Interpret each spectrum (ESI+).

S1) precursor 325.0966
69.0340 | 10.14 C4H5O+
81.0701 | 9.24 C6H9+
87.0442 | 8.93 C4H7O2+
92.0496 | 10.62 C6H6N+
95.0857 | 9.56 C7H11+
108.0446 | 27.03 C6H6NO+
115.0754 | 9.75 C6H11O2+
142.0613 | 25.22 C5H8N3O2+ (loss of C8H9NO2S)
156.0115 | 78.52 C6H6NO2S+ (loss of C7H11N3O2)
170.0926 | 45.95 C7H12N3O2+ (loss of C6H5NO2S)
260.0889 | 10.00
289.1793 | 21.97
297.0652 | 11.00 C11H13N4O4S+ (loss of C2H4)
325.0969 | 100.00 C13H17N4O4S+ (precursor)
Result: Ion C13H17N4O4S+, likely [M+H]+ of C13H16N4O4S; structure open. Class: Benzene and substituted derivatives. Retention time: 2.9 min.

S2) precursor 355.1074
89.0599 | 4.00 C4H9O2+
168.0777 | 4.60 C7H10N3O2+ (loss of C7H9NO3S)
186.0670 | 4.99 C10H8N3O+ (loss of C4H11NO4S)
200.0828 | 6.61 C11H10N3O+ (loss of C3H9NO4S)
229.0725 | 5.52 C11H9N4O2+ (loss of C3H10O3S)
242.0937 | 5.16 C13H12N3O2+ (loss of CH7NO3S)
243.0876 | 16.94 C12H11N4O2+ (loss of C2H8O3S)
244.0953 | 18.60 C12H12N4O2+•
257.1029 | 14.38 C13H13N4O2+ (loss of CH6O3S)
259.1188 | 96.44 C13H15N4O2+ (loss of CH4O3S)
260.1219 | 8.33
305.0697 | 100.00 C13H13N4O3S+ (loss of CH6O2)
306.0713 | 7.40
323.0809 | 9.35 C13H15N4O4S+ (loss of CH4O)
Result: Ion C14H19N4O5S+, likely [M+H]+ of C14H18N4O5S; structure open. Retention time: 2.9 min.

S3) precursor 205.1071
59.0496 | 100.00 C3H7O+ (loss of C6H10O4)
69.0339 | 16.75 C4H5O+ (loss of C5H12O4)
87.0442 | 82.47 C4H7O2+ (loss of C5H10O3)
101.0598 | 71.19 C5H9O2+ (loss of C4H8O3)
105.0547 | 5.37 C4H9O3+ (loss of C5H8O2)
113.9641 | 4.99
119.0704 | 35.40 C5H11O3+ (loss of C4H6O2)
Result: Ion C9H17O5+, likely [M+H]+ of C9H16O5; structure open. Retention time: 3.0 min.
Candidates for C9H16O5 [M+H]+, with the chance of each: [(2R)-4-methoxy-4-oxobutan-2-yl] (3R)-3-hydroxybutanoate, COC(=O)CC(C)OC(=O)CC(C)O (in silico) (11%); something else (89%)

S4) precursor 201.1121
55.0547 | 54.21 C4H7+ (loss of C6H10O4)
59.0496 | 100.00 C3H7O+ (loss of C7H10O3)
69.0339 | 50.41 C4H5O+ (loss of C6H12O3)
69.0702 | 16.66 C5H9+ (loss of C5H8O4)
77.0056 | 29.92
81.0700 | 30.78 C6H9+ (loss of C4H8O4)
83.0494 | 30.60 C5H7O+ (loss of C5H10O3)
83.0856 | 15.80 C6H11+ (loss of C4H6O4)
95.0856 | 68.40 C7H11+ (loss of C3H6O4)
101.0598 | 85.07 C5H9O2+ (loss of C5H8O2)
109.1014 | 20.60 C8H13+ (loss of C2H4O4)
128.9508 | 23.85
131.9744 | 25.41
151.1483 | 19.35
Result: Ion formula C10H17O4+; adduct and structure open. Retention time: 3.0 min.

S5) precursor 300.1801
58.0656 | 18.81 C3H8N+
81.0701 | 12.79 C6H9+
86.0602 | 70.80 C4H8NO+
89.0596 | 2.76
95.0855 | 3.14
100.0757 | 5.78 C5H10NO+
102.0915 | 3.59
112.0758 | 11.55 C6H10NO+ (loss of C9H16O4)
115.0391 | 3.67
123.1169 | 100.00 C9H15+ (loss of C6H11NO5)
124.1201 | 4.86
168.1384 | 35.50 C10H18NO+ (loss of C5H8O4)
193.1388 | 4.41
300.1786 | 5.94 C15H26NO5+ (precursor)
Result: Ion formula C15H26NO5+; adduct and structure open. Retention time: 3.0 min.

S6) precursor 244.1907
81.0700 | 10.49 C6H9+ (loss of C7H17NO3)
83.0857 | 9.41 C6H11+ (loss of C7H15NO3)
95.0855 | 8.11 C7H11+ (loss of C6H15NO3)
97.1012 | 6.17 C7H13+ (loss of C6H13NO3)
107.0856 | 7.21 C8H11+ (loss of C5H15NO3)
121.1012 | 6.23 C9H13+ (loss of C4H13NO3)
163.1482 | 17.37 C12H19+ (loss of CH7NO3)
173.1326 | 5.06 C13H17+ (loss of H9NO3)
180.1747 | 31.13 C12H22N+ (loss of CH2O2 + H2O)
181.1587 | 6.73 C12H21O+ (loss of CH5NO2)
198.1853 | 6.13 C12H24NO+ (loss of CH2O2)
208.1697 | 6.48 C13H22NO+ (loss of 2 H2O)
226.1804 | 100.00 C13H24NO2+ (loss of H2O)
227.1836 | 6.65
Result: Ion C13H26NO3+, likely [M+H]+ of C13H25NO3; structure open. Class: Fatty Acyls. Retention time: 3.0 min.
Candidates for C13H25NO3 [M+H]+, with the chance of each: 13-amino-13-oxotridecanoic acid, NC(=O)CCCCCCCCCCCC(=O)O (in silico) (21%); something else (79%)

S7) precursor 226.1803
67.0546 | 12.21 C5H7+ (loss of C8H17NO2)
69.0702 | 11.96 C5H9+ (loss of C8H15NO2)
81.0701 | 28.98 C6H9+ (loss of C7H15NO2)
83.0857 | 28.27 C6H11+ (loss of C7H13NO2)
93.0700 | 12.72 C7H9+ (loss of C6H15NO2)
95.0856 | 23.61 C7H11+ (loss of C6H13NO2)
97.1012 | 19.69 C7H13+ (loss of C6H11NO2)
107.0856 | 19.82 C8H11+ (loss of C5H13NO2)
121.1012 | 17.71 C9H13+ (loss of C4H11NO2)
163.1483 | 35.77 C12H19+ (loss of CH5NO2)
180.1748 | 72.85 C12H22N+ (loss of CH2O2)
181.1589 | 12.16 C12H21O+ (loss of CH3NO)
198.1854 | 10.24
226.1804 | 100.00 C13H24NO2+ (precursor)
Result: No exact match. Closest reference: FA 13:1;O2 ([M+H-H2O]+ 227.1642), shifted by -0.9840 (+HN -O). That gives C13H24NO2+. Suggests O replaced by NH (such as acid to amide). Treat the relationship as a lead only. Possibly an in-source product of S6. Retention time: 3.0 min.

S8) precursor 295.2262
67.0546 | 50.44 C5H7+
71.0859 | 54.39 C5H11+
81.0701 | 50.24 C6H9+
83.0857 | 32.98 C6H11+
93.0698 | 38.26 C7H9+
95.0856 | 39.48 C7H11+
97.1012 | 31.35 C7H13+ (loss of C11H18O3)
99.0805 | 45.36 C6H11O+ (loss of C12H20O2)
107.0856 | 43.51 C8H11+ (loss of C10H20O3)
109.1013 | 31.62 C8H13+ (loss of C10H18O3)
121.1011 | 35.94 C9H13+ (loss of C9H18O3)
125.0963 | 29.13 C8H13O+ (loss of C10H18O2)
151.1121 | 41.21 C10H15O+ (loss of C8H16O2)
277.2158 | 100.00 C18H29O2+ (loss of H2O)
Result: Ion formula C18H31O3+; adduct and structure open. Retention time: 3.1 min.

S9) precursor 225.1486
81.0337 | 100.00 C5H5O+ (loss of C8H16O2)
81.0701 | 39.45 C6H9+ (loss of C7H12O3)
83.0493 | 23.99 C5H7O+ (loss of C8H14O2)
83.0857 | 42.99 C6H11+ (loss of C7H10O3)
91.0542 | 22.05 C7H7+ (loss of C6H14O3)
93.0701 | 21.28 C7H9+ (loss of C6H12O3)
95.0491 | 35.42 C6H7O+ (loss of C7H14O2)
95.0856 | 22.09 C7H11+ (loss of C6H10O3)
111.0803 | 24.07 C7H11O+ (loss of C6H10O2)
147.1168 | 34.94 C11H15+ (loss of C2H6O3)
162.0077 | 23.99
181.0582 | 23.54
190.0636 | 31.37
193.1226 | 71.68 C12H17O2+ (loss of CH4O)
Result: Ion C13H21O3+, likely [M+H]+ of C13H20O3; structure open. Retention time: 3.1 min.

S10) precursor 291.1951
67.0546 | 13.01 C5H7+
71.0859 | 41.28 C5H11+
81.0701 | 19.58 C6H9+
95.0854 | 11.93 C7H11+ (loss of C11H16O3)
99.0804 | 22.49 C6H11O+ (loss of C12H16O2)
105.0699 | 12.65 C8H9+ (loss of C10H18O3)
131.0857 | 23.36 C10H11+ (loss of C8H16O3)
133.1016 | 11.94 C10H13+ (loss of C8H14O3)
147.1167 | 14.32 C11H15+ (loss of C7H12O3)
151.1119 | 73.73 C10H15O+ (loss of C8H12O2)
157.1014 | 17.76 C12H13+ (loss of C6H14O3)
175.1120 | 23.22 C12H15O+ (loss of C6H12O2)
273.1844 | 29.83 C18H25O2+ (loss of H2O)
291.1950 | 100.00 C18H27O3+ (precursor)
Result: Ion formula C18H27O3+; adduct and structure open. Retention time: 3.2 min.

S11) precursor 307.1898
67.0546 | 7.39 C5H7+
91.0542 | 7.01 C7H7+
95.0856 | 28.93 C7H11+
105.0700 | 17.52 C8H9+
113.0962 | 7.77 C7H13O+ (loss of C11H14O3)
119.0493 | 9.27 C8H7O+ (loss of C10H20O3)
123.0805 | 9.41 C8H11O+ (loss of C10H16O3)
133.0648 | 21.29 C9H9O+ (loss of C9H18O3)
149.0964 | 7.70 C10H13O+ (loss of C8H14O3)
151.0755 | 100.00 C9H11O2+ (loss of C9H16O2)
177.0914 | 7.87 C11H13O2+ (loss of C7H14O2)
179.0704 | 50.93 C10H11O3+ (loss of C8H16O)
251.0469 | 15.81
307.1894 | 36.69 C18H27O4+ (precursor)
Result: Ion formula C18H27O4+; adduct and structure open. Retention time: 3.2 min.

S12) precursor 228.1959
55.0547 | 16.32 C4H7+ (loss of C9H19NO2)
67.0546 | 25.59 C5H7+ (loss of C8H19NO2)
69.0702 | 17.88 C5H9+ (loss of C8H17NO2)
81.0701 | 41.99 C6H9+ (loss of C7H17NO2)
83.0857 | 40.06 C6H11+ (loss of C7H15NO2)
93.0700 | 13.34 C7H9+ (loss of C6H17NO2)
95.0856 | 100.00 C7H11+ (loss of C6H15NO2)
97.1013 | 24.41 C7H13+ (loss of C6H13NO2)
109.1013 | 65.38 C8H13+ (loss of C5H13NO2)
119.0855 | 15.92 C9H11+ (loss of C4H15NO2)
133.1015 | 16.74 C10H13+ (loss of C3H13NO2)
175.1483 | 54.39 C13H19+ (loss of 2 H2O + NH3)
193.1587 | 23.10 C13H21O+ (loss of H2O + NH3)
212.0657 | 11.96
Result: Ion formula C13H26NO2+; adduct and structure open. Class: Fatty Acyls. Retention time: 3.2 min.

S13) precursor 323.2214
67.0547 | 40.34 C5H7+
79.0543 | 51.00 C6H7+
81.0700 | 55.79 C6H9+
93.0700 | 52.13 C7H9+
95.0853 | 55.99 C7H11+
107.0857 | 46.38 C8H11+
121.1008 | 41.52 C9H13+
131.0855 | 39.00 C10H11+ (loss of C9H20O4)
145.1014 | 41.56 C11H13+ (loss of C8H18O4)
273.1842 | 100.00 C18H25O2+ (loss of CH6O2)
291.1945 | 60.05 C18H27O3+ (loss of CH4O)
305.1742 | 38.04
305.2111 | 60.98 C19H29O3+ (loss of H2O)
323.2213 | 39.14 C19H31O4+ (precursor)
Result: Ion formula C19H31O4+; adduct and structure open. Retention time: 3.3 min.

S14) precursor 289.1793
57.0703 | 55.66 C4H9+
69.0702 | 27.37 C5H9+
81.0701 | 54.39 C6H9+
85.0649 | 31.30 C5H9O+
90.9768 | 33.13
119.0857 | 31.18 C9H11+ (loss of C9H14O3)
123.1171 | 34.94 C9H15+ (loss of C9H10O3)
173.0961 | 100.00 C12H13O+ (loss of C6H12O2)
187.1126 | 44.65 C13H15O+ (loss of C5H10O2)
201.0913 | 45.34 C13H13O2+ (loss of C5H12O)
212.1648 | 82.47
243.1741 | 80.08 C17H23O+ (loss of CH2O2)
271.1686 | 42.11 C18H23O2+ (loss of H2O)
289.1791 | 64.55 C18H25O3+ (precursor)
Result: Ion formula C18H25O3+; adduct and structure open. Retention time: 3.3 min.

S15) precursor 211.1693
55.0547 | 36.45 C4H7+ (loss of C9H16O2)
67.0546 | 43.99 C5H7+ (loss of C8H16O2)
69.0701 | 26.03 C5H9+ (loss of C8H14O2)
80.9482 | 21.06
81.0702 | 53.47 C6H9+ (loss of C7H14O2)
83.0858 | 39.55 C6H11+ (loss of C7H12O2)
93.0699 | 22.67 C7H9+ (loss of C6H14O2)
95.0856 | 100.00 C7H11+ (loss of C6H12O2)
97.1013 | 23.85 C7H13+ (loss of C6H10O2)
109.1012 | 46.31 C8H13+ (loss of C5H10O2)
119.0859 | 23.93
133.1015 | 25.42 C10H13+ (loss of C3H10O2)
175.1483 | 47.88 C13H19+ (loss of 2 H2O)
193.1587 | 29.39 C13H21O+ (loss of H2O)
Result: Ion formula C13H23O2+; adduct and structure open. Retention time: 3.3 min.

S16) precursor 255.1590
57.0703 | 10.03 C4H9+ (loss of C10H14O4)
95.0856 | 5.38 C7H11+ (loss of C7H12O4)
109.1013 | 19.69 C8H13+ (loss of C6H10O4)
125.0962 | 4.92 C8H13O+ (loss of C6H10O3)
135.0805 | 4.29 C9H11O+ (loss of C5H12O3)
137.0962 | 6.87 C9H13O+ (loss of C5H10O3)
139.0754 | 13.61 C8H11O2+ (loss of C6H12O2)
149.1327 | 12.27 C11H17+ (loss of C3H6O4)
151.1483 | 12.51 C11H19+ (loss of C3H4O4)
167.1432 | 9.86 C11H19O+ (loss of C3H4O3)
191.1431 | 4.06 C13H19O+ (loss of CH2O2 + H2O)
195.1381 | 100.00 C12H19O2+ (loss of C2H4O2)
196.1415 | 5.06
255.1590 | 8.82 C14H23O4+ (precursor)
Result: Ion formula C14H23O4+; adduct and structure open. Retention time: 3.4 min.

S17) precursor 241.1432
79.0545 | 8.00 C6H7+ (loss of C7H14O4)
81.0701 | 9.81 C6H9+ (loss of C7H12O4)
93.0699 | 13.57 C7H9+ (loss of C6H12O4)
95.0855 | 25.63 C7H11+ (loss of C6H10O4)
107.0857 | 15.60 C8H11+ (loss of C5H10O4)
119.0855 | 7.91 C9H11+ (loss of C4H10O4)
121.1010 | 16.98 C9H13+ (loss of C4H8O4)
135.1168 | 39.67 C10H15+ (loss of C3H6O4)
145.1012 | 18.86 C11H13+ (loss of C2H8O4)
163.1118 | 64.84 C11H15O+ (loss of C2H6O3)
177.1636 | 8.26
181.1224 | 15.19 C11H17O2+ (loss of C2H4O2)
223.1696 | 12.07
227.1281 | 100.00 C12H19O4+ (loss of CH2)
Result: Ion C13H21O4+, likely [M+H]+ of C13H20O4; structure open. Retention time: 3.4 min.

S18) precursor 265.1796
81.0701 | 7.82 C6H9+ (loss of C10H16O3)
105.0698 | 8.93 C8H9+ (loss of C8H16O3)
107.0855 | 7.86 C8H11+ (loss of C8H14O3)
119.0858 | 8.16 C9H11+ (loss of C7H14O3)
131.0857 | 10.33 C10H11+ (loss of C6H14O3)
145.1012 | 17.00 C11H13+ (loss of C5H12O3)
149.0962 | 14.81 C10H13O+ (loss of C6H12O2)
163.1118 | 20.18 C11H15O+ (loss of C5H10O2)
187.1117 | 7.56 C13H15O+ (loss of C3H10O2)
191.1069 | 11.07 C12H15O2+ (loss of C4H10O)
209.1178 | 8.09 C12H17O3+ (loss of C4H8)
229.1592 | 8.65 C16H21O+ (loss of 2 H2O)
247.1692 | 25.15 C16H23O2+ (loss of H2O)
265.1794 | 100.00 C16H25O3+ (precursor)
Result: Ion formula C16H25O3+; adduct and structure open. Retention time: 3.5 min.

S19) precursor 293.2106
67.0546 | 27.12 C5H7+
79.0545 | 27.08 C6H7+
81.0701 | 40.36 C6H9+
93.0699 | 26.29 C7H9+
95.0855 | 34.33 C7H11+ (loss of C11H18O3)
105.0700 | 24.02 C8H9+ (loss of C10H20O3)
107.0856 | 100.00 C8H11+ (loss of C10H18O3)
109.1015 | 20.00 C8H13+ (loss of C10H16O3)
121.1012 | 18.13 C9H13+ (loss of C9H16O3)
133.1012 | 31.18 C10H13+ (loss of C8H16O3)
145.1014 | 23.00 C11H13+ (loss of C7H16O3)
147.1165 | 24.48 C11H15+ (loss of C7H14O3)
275.2003 | 79.93 C18H27O2+ (loss of H2O)
293.2100 | 20.41 C18H29O3+ (precursor)
Result: Ion formula C18H29O3+; adduct and structure open. Class: Fatty Acyls. Retention time: 3.5 min.

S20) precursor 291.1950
71.0858 | 100.00 C5H11+
81.0701 | 30.84 C6H9+
88.0760 | 31.88
91.0542 | 37.98 C7H7+
99.0805 | 72.52 C6H11O+ (loss of C12H16O2)
105.0698 | 32.56 C8H9+ (loss of C10H18O3)
119.0855 | 30.38 C9H11+ (loss of C9H16O3)
131.0857 | 68.92 C10H11+ (loss of C8H16O3)
157.1013 | 36.66 C12H13+ (loss of C6H14O3)
175.1119 | 36.82 C12H15O+ (loss of C6H12O2)
177.0912 | 94.36 C11H13O2+ (loss of C7H14O)
242.2477 | 79.39
273.1839 | 51.56 C18H25O2+ (loss of H2O)
291.1948 | 73.54 C18H27O3+ (precursor)
Result: Ion formula C18H27O3+; adduct and structure open. Possibly formed in the source. Retention time: 3.6 min.

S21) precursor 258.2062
69.0703 | 6.77 C5H9+ (loss of C9H19NO3)
81.0700 | 12.10 C6H9+ (loss of C8H19NO3)
83.0858 | 13.42 C6H11+ (loss of C8H17NO3)
93.0700 | 5.15 C7H9+ (loss of C7H19NO3)
95.0856 | 9.81 C7H11+ (loss of C7H17NO3)
97.1013 | 9.69 C7H13+ (loss of C7H15NO3)
107.0856 | 9.25 C8H11+ (loss of C6H17NO3)
121.1012 | 8.07 C9H13+ (loss of C5H15NO3)
163.1482 | 24.44 C12H19+ (loss of C2H9NO3)
173.1323 | 9.31 C13H17+ (loss of CH11NO3)
180.1748 | 24.04 C12H22N+ (loss of C2H6O3)
181.1590 | 12.05 C12H21O+ (loss of C2H7NO2)
208.1695 | 5.43 C13H22NO+ (loss of CH6O2)
226.1804 | 100.00 C13H24NO2+ (loss of CH4O)
Result: Ion C14H28NO3+, likely [M+H]+ of C14H27NO3; structure open. Class: Fatty Acyls. Retention time: 3.6 min.
Candidates for C14H27NO3 [M+H]+, with the chance of each: COC(=O)CCCCCCCCCCCC(N)=O (in silico) (9%); 14-amino-14-oxotetradecanoic acid, NC(=O)CCCCCCCCCCCCC(=O)O (in silico) (3%); something else (88%)

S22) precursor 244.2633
57.0704 | 12.60 C4H9+ (loss of C11H25NO)
62.0605 | 19.59 C2H8NO+ (loss of C13H26)
63.0075 | 0.63
71.0857 | 9.48 C5H11+ (loss of C10H23NO)
85.1012 | 5.73 C6H13+ (loss of C9H21NO)
106.9829 | 0.73
110.0195 | 0.65
133.0646 | 1.45
140.0296 | 0.70
171.1160 | 0.70
244.2634 | 100.00 C15H34NO+ (precursor)
Result: Ion formula C15H34NO+; adduct and structure open. Retention time: 3.7 min.

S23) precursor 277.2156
67.0545 | 27.49 C5H7+
69.0702 | 17.22 C5H9+
79.0545 | 24.43 C6H7+ (loss of C12H22O2)
81.0700 | 35.50 C6H9+ (loss of C12H20O2)
93.0700 | 48.88 C7H9+ (loss of C11H20O2)
95.0856 | 43.99 C7H11+ (loss of C11H18O2)
107.0856 | 48.46 C8H11+ (loss of C10H18O2)
109.1014 | 20.65 C8H13+ (loss of C10H16O2)
121.1013 | 42.38 C9H13+ (loss of C9H16O2)
133.1015 | 18.32 C10H13+ (loss of C8H16O2)
135.1169 | 50.00 C10H15+ (loss of C8H14O2)
149.1325 | 25.56 C11H17+ (loss of C7H12O2)
259.2058 | 18.79 C18H27O+ (loss of H2O)
277.2171 | 100.00 C18H29O2+ (precursor)
Result: Ion formula C18H29O2+; adduct and structure open. Retention time: 3.7 min.

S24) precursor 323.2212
67.0546 | 16.36 C5H7+
79.0544 | 17.83 C6H7+
81.0700 | 74.61 C6H9+
93.0700 | 21.47 C7H9+
95.0855 | 17.58 C7H11+
107.0856 | 12.51 C8H11+
109.0649 | 100.00 C7H9O+
121.1012 | 12.31 C9H13+
135.0804 | 30.83 C9H11O+ (loss of C10H20O3)
159.1172 | 16.81 C12H15+ (loss of C7H16O4)
177.1274 | 13.29 C12H17O+ (loss of C7H14O3)
273.1844 | 19.59 C18H25O2+ (loss of CH6O2)
305.2105 | 46.85 C19H29O3+ (loss of H2O)
323.2215 | 27.56 C19H31O4+ (precursor)
Result: Ion formula C19H31O4+; adduct and structure open. Retention time: 3.7 min.

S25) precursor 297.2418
67.0546 | 50.24 C5H7+
69.0702 | 29.79 C5H9+
81.0701 | 93.85 C6H9+
93.0699 | 21.92 C7H9+
95.0856 | 100.00 C7H11+
107.0856 | 21.83 C8H11+ (loss of C10H22O3)
109.1013 | 56.98 C8H13+ (loss of C10H20O3)
121.1012 | 28.76 C9H13+ (loss of C9H20O3)
123.1169 | 27.49 C9H15+ (loss of C9H18O3)
133.0649 | 49.00 C9H9O+ (loss of C9H24O2)
135.1168 | 24.11 C10H15+ (loss of C8H18O3)
261.2212 | 27.54 C18H29O+ (loss of 2 H2O)
279.2316 | 68.21 C18H31O2+ (loss of H2O)
297.2419 | 20.04 C18H33O3+ (precursor)
Result: Ion formula C18H33O3+; adduct and structure open. Retention time: 3.7 min.

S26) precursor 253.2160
69.0702 | 100.00 C5H9+ (loss of C11H20O2)
81.0700 | 77.39 C6H9+ (loss of C10H20O2)
83.0856 | 87.11 C6H11+ (loss of C10H18O2)
95.0855 | 94.24 C7H11+ (loss of C9H18O2)
97.1012 | 72.36 C7H13+ (loss of C9H16O2)
109.1012 | 55.22 C8H13+ (loss of C8H16O2)
121.1011 | 65.58 C9H13+ (loss of C7H16O2)
133.1013 | 51.61 C10H13+ (loss of C6H16O2)
135.1168 | 63.13 C10H15+ (loss of C6H14O2)
147.1170 | 37.84
161.1326 | 37.77
217.1952 | 82.08 C16H25+ (loss of 2 H2O)
235.2056 | 50.63 C16H27O+ (loss of H2O)
253.2162 | 37.65 C16H29O2+ (precursor)
Result: Ion formula C16H29O2+; adduct and structure open. Class: Fatty Acyls. Retention time: 3.7 min.

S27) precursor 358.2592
67.0546 | 43.75 C5H7+
79.0547 | 46.36 C6H7+
81.0701 | 100.00 C6H9+
83.0858 | 33.74 C6H11+
93.0700 | 59.18 C7H9+
95.0855 | 44.48 C7H11+
107.0854 | 44.97 C8H11+
109.0650 | 88.43 C7H9O+
121.1013 | 63.57 C9H13+
125.0960 | 46.80 C8H13O+
131.0854 | 44.95 C10H11+
145.1012 | 41.14 C11H13+
147.1171 | 33.35 C11H15+
149.0966 | 36.35 C10H13O+
Result: Ion C19H36NO5+, likely [M+NH4]+ of C19H32O5; structure open. Retention time: 3.8 min.

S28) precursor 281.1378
57.0340 | 11.10 C3H5O+
61.0289 | 8.84 C2H5O2+
69.0339 | 40.58 C4H5O+
81.0337 | 5.21 C5H5O+
83.0493 | 11.58 C5H7O+ (loss of C10H14O4)
85.0286 | 12.10 C4H5O2+ (loss of C11H16O3)
91.0391 | 6.87 C3H7O3+ (loss of C12H14O2)
107.0856 | 52.20 C8H11+ (loss of C7H10O5)
111.0442 | 9.03 C6H7O2+ (loss of C9H14O3)
119.0857 | 7.30 C9H11+ (loss of C6H10O5)
129.0547 | 9.33 C6H9O3+ (loss of C9H12O2)
135.0806 | 100.00 C9H11O+ (loss of C6H10O4)
136.0839 | 3.87
147.0653 | 6.91 C6H11O4+ (loss of C9H10O)
Result: Ion formula C15H21O5+; adduct and structure open. Retention time: 3.8 min.
Candidates for C15H22O6 [M+H-H2O]+, with the chance of each: Cc1ccc(C2OC(CO)C(O)C(C(O)CO)O2)cc1C (27%); Cc1ccc(C2OCC(O)C(C(O)C(O)CO)O2)cc1C (9%); Cc1ccc(C2OCC(O)C(C(O)C(O)CO)O2)c(C)c1 (7%); something else (57%)

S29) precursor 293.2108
81.0702 | 15.69 C6H9+
93.0700 | 12.33 C7H9+
95.0855 | 12.20 C7H11+ (loss of C11H18O3)
107.0855 | 11.11 C8H11+ (loss of C10H18O3)
119.0856 | 9.16 C9H11+ (loss of C9H18O3)
131.0856 | 12.68 C10H11+ (loss of C8H18O3)
133.1012 | 9.88 C10H13+ (loss of C8H16O3)
149.0964 | 9.63 C10H13O+ (loss of C8H16O2)
159.1171 | 10.79 C12H15+ (loss of C6H14O3)
173.1327 | 10.18 C13H17+ (loss of C5H12O3)
257.1897 | 13.70 C18H25O+ (loss of 2 H2O)
275.2004 | 100.00 C18H27O2+ (loss of H2O)
276.2039 | 9.00
293.2108 | 71.00 C18H29O3+ (precursor)
Result: Ion C18H29O3+, likely [M+H]+ of C18H28O3; structure open. Retention time: 3.9 min.
Candidates for C18H28O3 [M+H]+, with the chance of each: 8-[3-oxo-2-[(E)-pent-2-enyl]cyclopenten-1-yl]octanoic acid, CCC=CCC1=C(CCCCCCCC(=O)O)CCC1=O (27%); something else (73%)

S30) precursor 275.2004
67.0546 | 17.97 C5H7+
91.0543 | 35.01 C7H7+ (loss of C11H20O2)
105.0700 | 35.21 C8H9+ (loss of C10H18O2)
117.0699 | 22.28 C9H9+ (loss of C9H18O2)
119.0857 | 20.51 C9H11+ (loss of C9H16O2)
131.0858 | 50.34 C10H11+ (loss of C8H16O2)
145.1014 | 40.58 C11H13+ (loss of C7H14O2)
159.1171 | 18.18 C12H15+ (loss of C6H12O2)
169.1013 | 15.84
173.1329 | 17.24 C13H17+ (loss of C5H10O2)
187.1119 | 25.85 C13H15O+ (loss of C5H12O)
215.1796 | 22.35 C16H23+ (loss of C2H4O2)
257.1895 | 17.40 C18H25O+ (loss of H2O)
275.2004 | 100.00 C18H27O2+ (precursor)
Result: Ion formula C18H27O2+; adduct and structure open. Retention time: 4.0 min.

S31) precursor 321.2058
67.0546 | 19.48 C5H7+
79.0546 | 24.68 C6H7+
81.0703 | 15.48 C6H9+
93.0700 | 24.49 C7H9+
107.0856 | 15.14 C8H11+
109.0650 | 17.54 C7H9O+
121.0651 | 27.29 C8H9O+
133.0652 | 16.26 C9H9O+ (loss of C10H20O3)
163.1119 | 100.00 C11H15O+ (loss of C8H14O3)
233.1543 | 16.38 C15H21O2+ (loss of C4H8O2)
271.1694 | 26.76 C18H23O2+ (loss of CH6O2)
289.1803 | 37.33 C18H25O3+ (loss of CH4O)
303.1947 | 24.26 C19H27O3+ (loss of H2O)
321.2049 | 34.38 C19H29O4+ (precursor)
Result: Ion formula C19H29O4+; adduct and structure open. Retention time: 4.0 min.

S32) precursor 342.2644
67.0546 | 18.14 C5H7+
79.0545 | 24.17 C6H7+
81.0701 | 19.71 C6H9+
93.0700 | 20.21 C7H9+
95.0856 | 21.72 C7H11+
105.0700 | 20.14 C8H9+
107.0856 | 100.00 C8H11+
119.0856 | 18.21 C9H11+
121.1013 | 24.67 C9H13+
125.0963 | 19.34 C8H13O+
133.1013 | 18.08 C10H13+
145.1014 | 19.80 C11H13+ (loss of C8H23NO4)
147.1170 | 19.85 C11H15+ (loss of C8H21NO4)
275.2003 | 26.49 C18H27O2+ (loss of CH9NO2)
Result: Ion C19H36NO4+, likely [M+NH4]+ of C19H32O4; structure open. Retention time: 4.1 min.

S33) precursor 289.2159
81.0701 | 26.68 C6H9+
91.0543 | 25.10 C7H7+ (loss of C12H22O2)
95.0857 | 23.69 C7H11+ (loss of C12H18O2)
97.1013 | 22.73 C7H13+ (loss of C12H16O2)
105.0701 | 51.66 C8H9+ (loss of C11H20O2)
119.0857 | 41.31 C9H11+ (loss of C10H18O2)
131.0857 | 21.02 C10H11+ (loss of C9H18O2)
133.1015 | 62.35 C10H13+ (loss of C9H16O2)
145.1013 | 62.84 C11H13+ (loss of C8H16O2)
147.1170 | 75.00 C11H15+ (loss of C8H14O2)
159.1173 | 20.06 C12H15+ (loss of C7H14O2)
239.1793 | 21.13 C18H23+ (loss of CH6O2)
257.1900 | 51.46 C18H25O+ (loss of CH4O)
289.2162 | 100.00 C19H29O2+ (precursor)
Result: Ion formula C19H29O2+; adduct and structure open. Retention time: 4.1 min.

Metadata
Source given for the study: environmental samples
Instrument: Q Exactive
Preparation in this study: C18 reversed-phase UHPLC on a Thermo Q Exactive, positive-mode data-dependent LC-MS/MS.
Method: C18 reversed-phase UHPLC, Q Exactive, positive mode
Study: EMP 500 Metabolomics
Accession: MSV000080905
